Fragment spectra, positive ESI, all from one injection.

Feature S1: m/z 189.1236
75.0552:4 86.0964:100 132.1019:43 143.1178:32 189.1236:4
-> C8H17N2O3+; most likely C8H16N2O3 as [M+H]+. No structure assigned. Class: Carboxylic acids and derivatives. Confidence 0.98. Retention time: 2.7 min.
Candidates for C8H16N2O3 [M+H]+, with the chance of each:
- Gly-Ile, CCC(C)C(NC(=O)CN)C(=O)O, p=0.16
- Gly-Leu, CC(C)CC(NC(=O)CN)C(=O)O, p=0.12
- something else, p=0.72
Peak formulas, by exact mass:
- 86.0964 = C5H12N+
- 132.1019 = C6H14NO2+ (loss of C2H3NO)
- 143.1178 = C7H15N2O+ (loss of CH2O2)
- 189.1236 = C8H17N2O3+ (precursor)

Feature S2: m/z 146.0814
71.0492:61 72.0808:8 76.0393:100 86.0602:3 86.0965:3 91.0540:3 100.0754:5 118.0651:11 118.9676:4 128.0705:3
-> C6H12NO3+; most likely C6H11NO3 as [M+H]+. No structure assigned. Class: Carboxylic acids and derivatives. Confidence 1.00. Retention time: 2.3 min.
Candidates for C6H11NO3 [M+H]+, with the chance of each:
- N-Isobutyrylglycine, CC(C)C(=O)NCC(=O)O, p=0.33
- N-butyrylglycine, CCCC(=O)NCC(=O)O, p=0.11
- something else, p=0.56
Peak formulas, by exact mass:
- 71.0492 = C4H7O+ (loss of C2H5NO2)
- 72.0808 = C4H10N+ (loss of C2H2O3)
- 76.0393 = C2H6NO2+ (loss of C4H6O)
- 100.0754 = C5H10NO+ (loss of CH2O2)

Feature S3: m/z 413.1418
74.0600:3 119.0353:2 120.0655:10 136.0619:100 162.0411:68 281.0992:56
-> Putatively N6-Threonylcarbamoyladenosine (C15H20N6O8, [M+H]+): CC(O)C(NC(=O)Nc1ncnc2c1ncn2C1OC(CO)C(O)C1O)C(=O)O. Class: Purine nucleosides. Retention time: 3.4 min.
Peak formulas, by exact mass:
- 74.0600 = C3H8NO+
- 119.0353 = C5H3N4+
- 120.0655 = C4H10NO3+ from *NC(C(=O)O)C(C)O
- 136.0619 = C5H6N5+ protonated adenine
- 162.0411 = C6H4N5O+
- 281.0992 = C10H13N6O4+ from *n1cnc2c(NC(=O)NC(C(=O)O)C(C)O)ncnc21

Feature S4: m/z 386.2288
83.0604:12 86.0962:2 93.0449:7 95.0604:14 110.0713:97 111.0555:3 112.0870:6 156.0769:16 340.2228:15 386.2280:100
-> Tentative composition C18H32N3O6+. Class: Carboxylic acids and derivatives. Confidence 0.89. Retention time: 3.4 min.
Peak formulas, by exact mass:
- 83.0604 = C4H7N2+
- 93.0449 = C5H5N2+
- 95.0604 = C5H7N2+
- 110.0713 = C5H8N3+
- 112.0870 = C5H10N3+
- 156.0769 = C6H10N3O2+
- 340.2228 = C17H30N3O4+ (loss of CH2O2)
- 386.2280 = C18H32N3O6+ (precursor)

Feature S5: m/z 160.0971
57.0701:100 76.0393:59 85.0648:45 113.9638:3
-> Ion formula C7H14NO3+; adduct and structure open. Class: Carboxylic acids and derivatives. Confidence 1.00. Retention time: 3.3 min.
Peak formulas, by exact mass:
- 57.0701 = C4H9+
- 76.0393 = C2H6NO2+ (loss of C5H8O)
- 85.0648 = C5H9O+ (loss of C2H5NO2)

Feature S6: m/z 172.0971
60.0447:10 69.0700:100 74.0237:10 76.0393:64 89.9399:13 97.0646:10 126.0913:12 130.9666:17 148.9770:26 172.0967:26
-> Ion formula C8H14NO3+; adduct and structure open. Class: Carboxylic acids and derivatives. Confidence 1.00. Retention time: 3.1 min.
Peak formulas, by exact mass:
- 60.0447 = C2H6NO+
- 69.0700 = C5H9+
- 74.0237 = C2H4NO2+ (loss of C6H10O)
- 76.0393 = C2H6NO2+ (loss of C6H8O)
- 97.0646 = C6H9O+ (loss of C2H5NO2)
- 126.0913 = C7H12NO+ (loss of CH2O2)
- 172.0967 = C8H14NO3+ (precursor)

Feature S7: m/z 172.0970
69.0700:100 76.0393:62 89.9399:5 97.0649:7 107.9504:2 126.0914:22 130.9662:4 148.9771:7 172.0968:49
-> Ion formula C8H14NO3+; adduct and structure open. Class: Carboxylic acids and derivatives. Confidence 1.00. Retention time: 2.2 min.
Peak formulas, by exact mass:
- 69.0700 = C5H9+
- 76.0393 = C2H6NO2+ (loss of C6H8O)
- 97.0649 = C6H9O+ (loss of C2H5NO2)
- 126.0914 = C7H12NO+ (loss of CH2O2)
- 172.0968 = C8H14NO3+ (precursor)

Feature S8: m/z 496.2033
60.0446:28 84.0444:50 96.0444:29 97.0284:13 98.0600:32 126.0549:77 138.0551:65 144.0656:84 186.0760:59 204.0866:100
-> Ion formula C20H34NO13+; adduct and structure open. Class: Organooxygen compounds. Confidence 1.00. Retention time: 3.4 min.
Peak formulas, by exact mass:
- 60.0446 = C2H6NO+
- 84.0444 = C4H6NO+
- 96.0444 = C5H6NO+
- 97.0284 = C5H5O2+
- 98.0600 = C5H8NO+
- 126.0549 = C6H8NO2+
- 138.0551 = C7H8NO2+
- 144.0656 = C6H10NO3+
- 186.0760 = C8H12NO4+
- 204.0866 = C8H14NO5+

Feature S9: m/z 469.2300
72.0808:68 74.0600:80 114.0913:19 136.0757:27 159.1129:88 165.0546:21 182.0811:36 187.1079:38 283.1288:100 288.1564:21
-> C21H33N4O8+; most likely C21H32N4O8 as [M+H]+. No structure assigned. Class: Polypeptides. Confidence 0.95. Retention time: 3.4 min.
Candidates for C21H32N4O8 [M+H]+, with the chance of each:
- CC(C)C(NC(=O)C(N)CO)C(=O)NC(C(=O)NC(Cc1ccc(O)cc1)C(=O)O)C(C)O (in silico), p=0.19
- something else, p=0.81
Peak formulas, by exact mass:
- 72.0808 = C4H10N+
- 74.0600 = C3H8NO+
- 114.0913 = C6H12NO+
- 136.0757 = C8H10NO+
- 159.1129 = C7H15N2O2+
- 165.0546 = C9H9O3+
- 182.0811 = C9H12NO3+
- 187.1079 = C8H15N2O3+
- 283.1288 = C13H19N2O5+

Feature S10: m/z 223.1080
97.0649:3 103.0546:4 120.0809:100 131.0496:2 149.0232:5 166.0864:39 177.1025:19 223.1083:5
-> Glycyl-phenylalanine, NCC(=O)NC(Cc1ccccc1)C(=O)O or a close isomer (C11H14N2O3, [M+H]+). Class: Carboxylic acids and derivatives. Confidence 0.93. Retention time: 3.1 min.
Candidates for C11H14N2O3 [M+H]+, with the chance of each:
- Glycyl-phenylalanine, NCC(=O)NC(Cc1ccccc1)C(=O)O, p=0.93
- something else, p=0.07
Peak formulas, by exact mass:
- 120.0809 = C8H10N+
- 149.0232 = C8H5O3+ (loss of C3H10N2)
- 166.0864 = C9H12NO2+ (loss of C2H3NO)
- 177.1025 = C10H13N2O+ (loss of CH2O2)
- 223.1083 = C11H15N2O3+ (precursor)

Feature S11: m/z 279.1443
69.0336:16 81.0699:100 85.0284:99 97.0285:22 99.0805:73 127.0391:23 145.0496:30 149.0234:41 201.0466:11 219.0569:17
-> C12H23O7+; most likely C12H22O7 as [M+H]+. No structure assigned. Class: Organooxygen compounds. Confidence 0.99. Retention time: 3.3 min.
Candidates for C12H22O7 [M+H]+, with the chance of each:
- OCC1OC(OC2CCC(O)CC2)C(O)C(O)C1O, p=0.14
- OCC1OC(OC2CCCCC2O)C(O)C(O)C1O (in silico), p=0.09
- something else, p=0.77
Peak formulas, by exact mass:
- 69.0336 = C4H5O+
- 81.0699 = C6H9+
- 85.0284 = C4H5O2+
- 97.0285 = C5H5O2+
- 99.0805 = C6H11O+
- 127.0391 = C6H7O3+
- 145.0496 = C6H9O4+
- 149.0234 = C8H5O3+

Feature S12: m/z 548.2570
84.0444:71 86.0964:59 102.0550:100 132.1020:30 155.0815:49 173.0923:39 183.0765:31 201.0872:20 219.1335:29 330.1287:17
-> C22H38N5O11+; most likely C22H37N5O11 as [M+H]+. No structure assigned. Class: Polypeptides. Confidence 0.99. Retention time: 3.4 min.
Candidates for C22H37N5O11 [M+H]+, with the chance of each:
- CC(C)CC(NC(=O)C(CO)NC(=O)C(CCC(=O)O)NC(=O)C(C)NC(=O)C(N)CCC(=O)O)C(=O)O (in silico), p=0.15
- something else, p=0.85
Peak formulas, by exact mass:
- 84.0444 = C4H6NO+
- 86.0964 = C5H12N+
- 102.0550 = C4H8NO2+
- 132.1020 = C6H14NO2+
- 155.0815 = C7H11N2O2+
- 173.0923 = C7H13N2O3+
- 183.0765 = C8H11N2O3+
- 201.0872 = C8H13N2O4+
- 219.1335 = C9H19N2O4+
- 330.1287 = C13H20N3O7+

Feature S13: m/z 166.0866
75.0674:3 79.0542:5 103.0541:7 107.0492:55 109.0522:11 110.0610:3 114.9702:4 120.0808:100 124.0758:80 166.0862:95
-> Ion formula C9H12NO2+; adduct and structure open. Class: Carboxylic acids and derivatives. Confidence 1.00. Retention time: 2.9 min.
Peak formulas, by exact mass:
- 79.0542 = C6H7+ (loss of C3H5NO2)
- 103.0541 = C8H7+ (loss of CH5NO2)
- 107.0492 = C7H7O+ (loss of C2H5NO)
- 120.0808 = C8H10N+ (loss of CH2O2)
- 124.0758 = C7H10NO+ (loss of C2H2O)
- 166.0862 = C9H12NO2+ (precursor)

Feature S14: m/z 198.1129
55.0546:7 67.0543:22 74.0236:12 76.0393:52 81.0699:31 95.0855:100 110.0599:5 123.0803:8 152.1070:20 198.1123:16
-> Ion formula C10H16NO3+; adduct and structure open. Class: Carboxylic acids and derivatives. Confidence 1.00. Retention time: 3.2 min.
Peak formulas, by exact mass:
- 55.0546 = C4H7+
- 67.0543 = C5H7+
- 74.0236 = C2H4NO2+
- 76.0393 = C2H6NO2+
- 81.0699 = C6H9+
- 95.0855 = C7H11+
- 110.0599 = C6H8NO+ (loss of C4H8O2)
- 123.0803 = C8H11O+ (loss of C2H5NO2)
- 152.1070 = C9H14NO+ (loss of CH2O2)
- 198.1123 = C10H16NO3+ (precursor)

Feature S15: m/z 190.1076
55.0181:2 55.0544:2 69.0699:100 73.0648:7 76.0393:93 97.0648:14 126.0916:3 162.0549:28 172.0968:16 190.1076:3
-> Ion formula C8H16NO4+; adduct and structure open. Class: Carboxylic acids and derivatives. Confidence 1.00. Retention time: 3.2 min.
Peak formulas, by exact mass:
- 69.0699 = C5H9+
- 73.0648 = C4H9O+
- 76.0393 = C2H6NO2+
- 97.0648 = C6H9O+ (loss of C2H7NO3)
- 172.0968 = C8H14NO3+ (loss of H2O)
- 190.1076 = C8H16NO4+ (precursor)

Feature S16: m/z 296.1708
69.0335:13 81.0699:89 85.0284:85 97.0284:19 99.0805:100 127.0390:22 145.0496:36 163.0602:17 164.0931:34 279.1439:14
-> Ion formula C12H26NO7+; adduct and structure open. Class: Organooxygen compounds. Confidence 1.00. Retention time: 3.2 min.
Peak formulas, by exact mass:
- 69.0335 = C4H5O+
- 81.0699 = C6H9+
- 85.0284 = C4H5O2+
- 97.0284 = C5H5O2+
- 99.0805 = C6H11O+
- 127.0390 = C6H7O3+
- 145.0496 = C6H9O4+
- 163.0602 = C6H11O5+
- 279.1439 = C12H23O7+ (loss of NH3)

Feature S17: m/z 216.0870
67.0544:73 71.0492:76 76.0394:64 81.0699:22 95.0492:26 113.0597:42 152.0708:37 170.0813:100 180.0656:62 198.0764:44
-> C9H14NO5+; most likely C9H13NO5 as [M+H]+. No structure assigned. Class: Carboxylic acids and derivatives. Confidence 0.96. Retention time: 2.2 min.
Peak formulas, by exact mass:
- 67.0544 = C5H7+
- 71.0492 = C4H7O+
- 76.0394 = C2H6NO2+
- 81.0699 = C6H9+
- 95.0492 = C6H7O+
- 113.0597 = C6H9O2+
- 152.0708 = C8H10NO2+ (loss of CH2O2 + H2O)
- 170.0813 = C8H12NO3+ (loss of CH2O2)
- 180.0656 = C9H10NO3+ (loss of 2 H2O)
- 198.0764 = C9H12NO4+ (loss of H2O)

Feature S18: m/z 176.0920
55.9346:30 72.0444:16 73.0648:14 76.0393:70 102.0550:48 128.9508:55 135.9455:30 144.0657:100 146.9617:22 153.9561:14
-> C7H14NO4+; most likely C7H13NO4 as [M+H]+. No structure assigned. Class: Carboxylic acids and derivatives. Confidence 0.97. Retention time: 2.3 min.
Peak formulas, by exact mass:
- 72.0444 = C3H6NO+
- 73.0648 = C4H9O+
- 76.0393 = C2H6NO2+
- 102.0550 = C4H8NO2+ (loss of C3H6O2)
- 144.0657 = C6H10NO3+ (loss of CH4O)

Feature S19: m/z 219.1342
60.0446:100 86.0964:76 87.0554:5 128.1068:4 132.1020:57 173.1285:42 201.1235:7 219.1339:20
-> Level 2: Serylleucine | C9H18N2O4 | [M+H]+ | C(O)C(N)C(=O)NC(CC(C)C)C(=O)O Stereochemistry is not determined. (Organic acids and derivatives / Carboxylic acids and derivatives). Retention time: 2.3 min.
Peak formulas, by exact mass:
- 60.0446 = C2H6NO+
- 86.0964 = C5H12N+
- 87.0554 = C3H7N2O+
- 128.1068 = C7H14NO+ (loss of C2H5NO3)
- 132.1020 = C6H14NO2+ (loss of C3H5NO2)
- 173.1285 = C8H17N2O2+ (loss of CH2O2)
- 201.1235 = C9H17N2O3+ (loss of H2O)
- 219.1339 = C9H19N2O4+ (precursor)

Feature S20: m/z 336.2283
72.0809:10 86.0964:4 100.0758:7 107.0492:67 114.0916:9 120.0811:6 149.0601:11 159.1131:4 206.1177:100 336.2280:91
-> C18H30N3O3+; most likely C18H29N3O3 as [M+H]+. No structure assigned. Class: Phenols. Confidence 0.98. Retention time: 3.3 min.
Candidates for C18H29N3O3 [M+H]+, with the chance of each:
- CC(=O)NCCCCNCCCNC(=O)CCc1ccc(O)cc1 (in silico), p=0.20
- CC(=O)NCCCNCCCCNC(=O)CCc1ccc(O)cc1 (in silico), p=0.03
- something else, p=0.77
Peak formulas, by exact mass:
- 72.0809 = C4H10N+
- 86.0964 = C5H12N+
- 100.0758 = C5H10NO+
- 107.0492 = C7H7O+
- 114.0916 = C6H12NO+
- 120.0811 = C8H10N+
- 149.0601 = C9H9O2+
- 206.1177 = C12H16NO2+
- 336.2280 = C18H30N3O3+ (precursor)

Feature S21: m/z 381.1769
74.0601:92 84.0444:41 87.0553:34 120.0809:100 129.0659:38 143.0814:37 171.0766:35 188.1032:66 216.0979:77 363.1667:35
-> Formula C17H24N4O6 ([M+H]+), rings plus double bonds: 8. No structure assigned. Retention time: 3.4 min.
Peak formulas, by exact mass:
- 74.0601 = C3H8NO+
- 84.0444 = C4H6NO+
- 87.0553 = C3H7N2O+
- 120.0809 = C8H10N+
- 129.0659 = C5H9N2O2+
- 143.0814 = C6H11N2O2+
- 171.0766 = C7H11N2O3+
- 188.1032 = C7H14N3O3+
- 216.0979 = C8H14N3O4+
- 363.1667 = C17H23N4O5+ (loss of H2O)

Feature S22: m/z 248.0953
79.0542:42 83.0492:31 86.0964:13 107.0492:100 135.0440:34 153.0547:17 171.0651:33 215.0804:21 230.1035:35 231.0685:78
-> Ion formula C10H18NO4S+; adduct and structure open. Confidence 0.99. Retention time: 3.0 min.
Peak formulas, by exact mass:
- 79.0542 = C6H7+
- 83.0492 = C5H7O+
- 107.0492 = C7H7O+
- 135.0440 = C8H7O2+
- 153.0547 = C8H9O3+ (loss of C2H9NOS)
- 171.0651 = C8H11O4+ (loss of C2H7NS)
- 231.0685 = C10H15O4S+ (loss of NH3)

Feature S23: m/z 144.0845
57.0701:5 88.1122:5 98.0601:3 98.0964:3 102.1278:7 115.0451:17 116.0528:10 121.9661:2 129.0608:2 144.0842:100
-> Ion formula C7H14NS+; adduct and structure open. Confidence 0.96. Retention time: 3.4 min.
Candidates, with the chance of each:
- 2-sec-Butyl-4,5-dihydrothiazole, CCC(C)C1=NCCS1 as [M+H]+, p=0.26
- 3,3-diethyl-2H-1,3-thiazol-3-ium, CC[N+]1(CC)C=CSC1 as [M]+, p=0.07
- 3-ethyl-4,5-dimethyl-2H-1,3-thiazole, CCN1CSC(C)=C1C as [M+H]+, p=0.07
- CCC1=[N+](CC)CCS1 as [M]+ (in silico), p=0.05
- something else, p=0.55
Peak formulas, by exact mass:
- 57.0701 = C4H9+ (loss of C3H5NS)
- 98.0964 = C6H12N+ (loss of CH2S)
- 116.0528 = C5H10NS+ (loss of C2H4)
- 144.0842 = C7H14NS+ (precursor)

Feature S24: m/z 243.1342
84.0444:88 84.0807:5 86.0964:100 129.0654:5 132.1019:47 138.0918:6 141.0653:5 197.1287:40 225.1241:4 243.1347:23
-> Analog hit: Pyroglutamylvaline | CC(C)C(NC(=O)C1CCC(=O)N1)C(=O)O | [M+H]+ | delta +14.0157 | +CH2. Formula C11H18N2O4, [M+H]+. Probably one more CH2 (methylated form or homolog); the site is not known. The formula is firmer than the structure. Retention time: 2.9 min.
Peak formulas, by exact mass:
- 84.0444 = C4H6NO+
- 84.0807 = C5H10N+
- 86.0964 = C5H12N+
- 129.0654 = C5H9N2O2+
- 132.1019 = C6H14NO2+
- 138.0918 = C8H12NO+
- 197.1287 = C10H17N2O2+ (loss of CH2O2)
- 225.1241 = C11H17N2O3+ (loss of H2O)
- 243.1347 = C11H19N2O4+ (precursor)

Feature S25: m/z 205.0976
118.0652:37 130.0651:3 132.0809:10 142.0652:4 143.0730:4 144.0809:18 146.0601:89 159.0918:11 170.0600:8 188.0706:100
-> [M+H]+, C11H12N2O2, NC(Cc1c[nH]c2ccccc12)C(=O)O, Tryptophan [level 2]. Compound class: Organoheterocyclic compounds > Indoles and derivatives. Retention time: 3.0 min.
Peak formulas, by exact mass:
- 118.0652 = C8H8N+ from *c1c[nH]c2ccccc12
- 130.0651 = C9H8N+ indolylmethyl (quinolinium)
- 132.0809 = C9H10N+ from *Cc1c[nH]c2ccccc12
- 142.0652 = C10H8N+ (loss of CH5NO2)
- 144.0809 = C10H10N+ (loss of CH3NO2)
- 146.0601 = C9H8NO+ (loss of C2H5NO)
- 159.0918 = C10H11N2+ tryptophan immonium
- 170.0600 = C11H8NO+ (loss of H2O + NH3)
- 188.0706 = C11H10NO2+ (loss of NH3)

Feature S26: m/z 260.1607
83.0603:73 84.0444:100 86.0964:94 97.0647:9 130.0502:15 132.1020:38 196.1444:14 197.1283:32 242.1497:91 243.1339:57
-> C11H22N3O4+; most likely C11H21N3O4 as [M+H]+. No structure assigned. Class: Carboxylic acids and derivatives. Confidence 0.97. Retention time: 2.6 min.
Candidates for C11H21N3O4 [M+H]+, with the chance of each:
- Gln-Ile, CCC(C)C(NC(=O)C(N)CCC(N)=O)C(=O)O, p=0.10
- Gln-Leu, CC(C)CC(NC(=O)C(N)CCC(N)=O)C(=O)O, p=0.06
- something else, p=0.84
Peak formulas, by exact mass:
- 83.0603 = C4H7N2+
- 84.0444 = C4H6NO+
- 86.0964 = C5H12N+
- 97.0647 = C6H9O+
- 130.0502 = C5H8NO3+
- 132.1020 = C6H14NO2+
- 196.1444 = C10H18N3O+ (loss of CH2O2 + H2O)
- 197.1283 = C10H17N2O2+ (loss of CH5NO2)
- 242.1497 = C11H20N3O3+ (loss of H2O)
- 243.1339 = C11H19N2O4+ (loss of NH3)

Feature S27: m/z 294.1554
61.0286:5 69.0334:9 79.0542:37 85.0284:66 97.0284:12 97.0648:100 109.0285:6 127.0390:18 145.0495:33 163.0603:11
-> C12H24NO7+; most likely C12H20O7 as [M+NH4]+. No structure assigned. Class: Organooxygen compounds. Confidence 0.99. Retention time: 2.9 min.
Candidates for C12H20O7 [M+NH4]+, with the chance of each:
- O=C1CCC(OC2OC(CO)C(O)C(O)C2O)CC1, p=0.07
- OCC1OC(OC2CC=CCC2O)C(O)C(O)C1O (in silico), p=0.06
- something else, p=0.87
Peak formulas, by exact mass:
- 61.0286 = C2H5O2+
- 69.0334 = C4H5O+
- 79.0542 = C6H7+
- 85.0284 = C4H5O2+
- 97.0284 = C5H5O2+
- 97.0648 = C6H9O+
- 109.0285 = C6H5O2+
- 127.0390 = C6H7O3+
- 145.0495 = C6H9O4+
- 163.0603 = C6H11O5+

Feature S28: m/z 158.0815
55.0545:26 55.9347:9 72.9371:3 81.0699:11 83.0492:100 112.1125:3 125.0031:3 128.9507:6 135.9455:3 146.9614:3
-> Ion formula C7H12NO3+; adduct and structure open. Confidence 1.00. Retention time: 3.3 min.
Peak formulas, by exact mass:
- 55.0545 = C4H7+
- 81.0699 = C6H9+ (loss of CH3NO3)
- 83.0492 = C5H7O+ (loss of C2H5NO2)

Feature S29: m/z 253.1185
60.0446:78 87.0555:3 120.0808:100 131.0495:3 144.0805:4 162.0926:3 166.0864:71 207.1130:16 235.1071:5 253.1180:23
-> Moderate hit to Ser-phe, NC(CO)C(=O)NC(Cc1ccccc1)C(=O)O; C12H16N2O4 as [M+H]+. The formula is firmer than the structure. Compound class: Carboxylic acids and derivatives. Retention time: 3.1 min.
Peak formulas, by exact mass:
- 60.0446 = C2H6NO+
- 87.0555 = C3H7N2O+
- 120.0808 = C8H10N+
- 131.0495 = C9H7O+
- 144.0805 = C10H10N+
- 166.0864 = C9H12NO2+ (loss of C3H5NO2)
- 207.1130 = C11H15N2O2+ (loss of CH2O2)
- 235.1071 = C12H15N2O3+ (loss of H2O)
- 253.1180 = C12H17N2O4+ (precursor)

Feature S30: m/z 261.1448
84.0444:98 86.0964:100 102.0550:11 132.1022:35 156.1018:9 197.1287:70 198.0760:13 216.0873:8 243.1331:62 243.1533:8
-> C11H21N2O5+; most likely C11H20N2O5 as [M+H]+. No structure assigned. Class: Carboxylic acids and derivatives. Confidence 0.98. Retention time: 2.4 min.
Candidates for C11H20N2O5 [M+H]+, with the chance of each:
- glutamylisoleucine, CCC(C)C(NC(=O)C(N)CCC(=O)O)C(=O)O, p=0.43
- Glu-Leu, CC(C)CC(NC(=O)C(N)CCC(=O)O)C(=O)O, p=0.03
- gamma-Glu-Ile, CCC(C)C(NC(=O)CCC(N)C(=O)O)C(=O)O, p=0.03
- something else, p=0.51
Peak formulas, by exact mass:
- 84.0444 = C4H6NO+
- 86.0964 = C5H12N+
- 102.0550 = C4H8NO2+
- 132.1022 = C6H14NO2+
- 156.1018 = C8H14NO2+
- 197.1287 = C10H17N2O2+ (loss of CH2O2 + H2O)
- 198.0760 = C9H12NO4+ (loss of C2H9NO)
- 216.0873 = C9H14NO5+ (loss of C2H7N)
- 243.1331 = C11H19N2O4+ (loss of H2O)

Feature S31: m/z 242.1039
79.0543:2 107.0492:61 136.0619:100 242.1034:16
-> C12H12N5O+; most likely C12H11N5O as [M+H]+. No structure assigned. Class: Imidazopyrimidines. Confidence 1.00. Retention time: 3.2 min.
Peak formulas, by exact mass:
- 107.0492 = C7H7O+
- 136.0619 = C5H6N5+
- 242.1034 = C12H12N5O+ (precursor)

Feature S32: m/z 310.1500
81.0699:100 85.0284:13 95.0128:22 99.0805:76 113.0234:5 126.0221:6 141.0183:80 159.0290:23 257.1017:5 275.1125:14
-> C12H24NO8+; most likely C12H20O8 as [M+NH4]+. No structure assigned. Confidence 0.99. Retention time: 3.1 min.
Candidates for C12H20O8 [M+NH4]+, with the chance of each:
- O=C(O)C1OC(OC2CCCCC2O)C(O)C(O)C1O, p=0.10
- O=C(O)C1OC(OC2CCC(O)CC2)C(O)C(O)C1O (in silico), p=0.04
- something else, p=0.86
Peak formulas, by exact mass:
- 81.0699 = C6H9+
- 85.0284 = C4H5O2+
- 95.0128 = C5H3O2+
- 99.0805 = C6H11O+
- 113.0234 = C5H5O3+
- 141.0183 = C6H5O4+
- 159.0290 = C6H7O5+
- 257.1017 = C12H17O6+ (loss of 2 H2O + NH3)
- 275.1125 = C12H19O7+ (loss of H2O + NH3)

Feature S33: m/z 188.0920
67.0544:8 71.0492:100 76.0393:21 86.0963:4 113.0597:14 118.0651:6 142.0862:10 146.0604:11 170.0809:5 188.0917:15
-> Ion formula C8H14NO4+; adduct and structure open. Class: Carboxylic acids and derivatives. Confidence 1.00. Retention time: 2.5 min.
Candidates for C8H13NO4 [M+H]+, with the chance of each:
- CCCC(=O)CC(=O)NCC(=O)O (in silico), p=0.08
- 2-[[2-(oxolan-2-yl)acetyl]amino]acetic acid, O=C(O)CNC(=O)CC1CCCO1, p=0.07
- something else, p=0.85
Peak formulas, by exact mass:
- 67.0544 = C5H7+
- 71.0492 = C4H7O+
- 76.0393 = C2H6NO2+
- 86.0963 = C5H12N+
- 113.0597 = C6H9O2+ (loss of C2H5NO2)
- 142.0862 = C7H12NO2+ (loss of CH2O2)
- 170.0809 = C8H12NO3+ (loss of H2O)
- 188.0917 = C8H14NO4+ (precursor)

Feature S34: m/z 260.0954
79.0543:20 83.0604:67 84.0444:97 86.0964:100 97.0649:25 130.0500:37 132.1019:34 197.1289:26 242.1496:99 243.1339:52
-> Ion formula C11H18NO4S+; adduct and structure open. This ion alone may not settle the call. Confidence 0.98. Retention time: 2.7 min.
Peak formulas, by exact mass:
- 79.0543 = C6H7+
- 84.0444 = C4H6NO+
- 86.0964 = C5H12N+
- 97.0649 = C6H9O+
- 130.0500 = C5H8NO3+
- 132.1019 = C6H14NO2+

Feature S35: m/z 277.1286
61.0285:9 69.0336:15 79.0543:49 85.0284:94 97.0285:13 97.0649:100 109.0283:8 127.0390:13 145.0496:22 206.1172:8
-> Ion formula C12H21O7+; adduct and structure open. Class: Organooxygen compounds. Confidence 1.00. Retention time: 3.0 min.
Peak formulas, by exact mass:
- 61.0285 = C2H5O2+
- 69.0336 = C4H5O+
- 79.0543 = C6H7+
- 85.0284 = C4H5O2+
- 97.0285 = C5H5O2+
- 97.0649 = C6H9O+
- 109.0283 = C6H5O2+
- 127.0390 = C6H7O3+
- 145.0496 = C6H9O4+

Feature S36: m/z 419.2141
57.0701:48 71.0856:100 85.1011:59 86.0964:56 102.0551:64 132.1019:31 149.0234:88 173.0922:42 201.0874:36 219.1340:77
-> C17H31N4O8+; most likely C17H30N4O8 as [M+H]+. No structure assigned. Class: Polypeptides. Confidence 1.00. Retention time: 3.3 min.
Candidates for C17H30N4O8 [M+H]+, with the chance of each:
- CCC(C)C(NC(=O)C(CO)NC(=O)C(CCC(=O)O)NC(=O)C(C)N)C(=O)O (in silico), p=0.09
- CC(C)CC(NC(=O)C(CO)NC(=O)C(CCC(=O)O)NC(=O)C(C)N)C(=O)O (in silico), p=0.04
- something else, p=0.87
Peak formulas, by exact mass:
- 57.0701 = C4H9+
- 71.0856 = C5H11+
- 85.1011 = C6H13+
- 86.0964 = C5H12N+
- 102.0551 = C4H8NO2+
- 132.1019 = C6H14NO2+
- 149.0234 = C8H5O3+
- 173.0922 = C7H13N2O3+
- 201.0874 = C8H13N2O4+
- 219.1340 = C9H19N2O4+

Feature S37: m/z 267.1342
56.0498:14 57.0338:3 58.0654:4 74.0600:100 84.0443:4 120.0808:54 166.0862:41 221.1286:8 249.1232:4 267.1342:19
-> Putatively H-Thr-Phe-OH (C13H18N2O4, [M+H]+): CC(O)C(N)C(=O)NC(Cc1ccccc1)C(=O)O. Class: Carboxylic acids and derivatives. Retention time: 3.2 min.
Peak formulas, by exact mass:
- 56.0498 = C3H6N+
- 57.0338 = C3H5O+
- 58.0654 = C3H8N+
- 74.0600 = C3H8NO+
- 84.0443 = C4H6NO+
- 120.0808 = C8H10N+ phenylalanine immonium
- 166.0862 = C9H12NO2+ from *NC(Cc1ccccc1)C(=O)O
- 221.1286 = C12H17N2O2+ (loss of CH2O2)
- 249.1232 = C13H17N2O3+ (loss of H2O)
- 267.1342 = C13H19N2O4+ (precursor)

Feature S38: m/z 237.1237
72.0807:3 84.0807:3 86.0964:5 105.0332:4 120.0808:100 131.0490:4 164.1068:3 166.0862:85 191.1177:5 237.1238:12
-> C12H17N2O3+; most likely C12H16N2O3 as [M+H]+. No structure assigned. Class: Carboxylic acids and derivatives. Confidence 0.99. Retention time: 3.2 min.
Candidates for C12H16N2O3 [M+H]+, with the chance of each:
- Ala-phe, CC(N)C(=O)NC(Cc1ccccc1)C(=O)O, p=0.30
- something else, p=0.70
Peak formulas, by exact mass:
- 86.0964 = C5H12N+
- 105.0332 = C7H5O+
- 120.0808 = C8H10N+
- 166.0862 = C9H12NO2+ (loss of C3H5NO)
- 191.1177 = C11H15N2O+ (loss of CH2O2)
- 237.1238 = C12H17N2O3+ (precursor)

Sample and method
Sample origin: Mus musculus
MS platform: Q Exactive
Extract: methanol-water (4:1)
Material: feces
Health: healthy
Treatment: normal chow diet (control)
Time: day 61
Method: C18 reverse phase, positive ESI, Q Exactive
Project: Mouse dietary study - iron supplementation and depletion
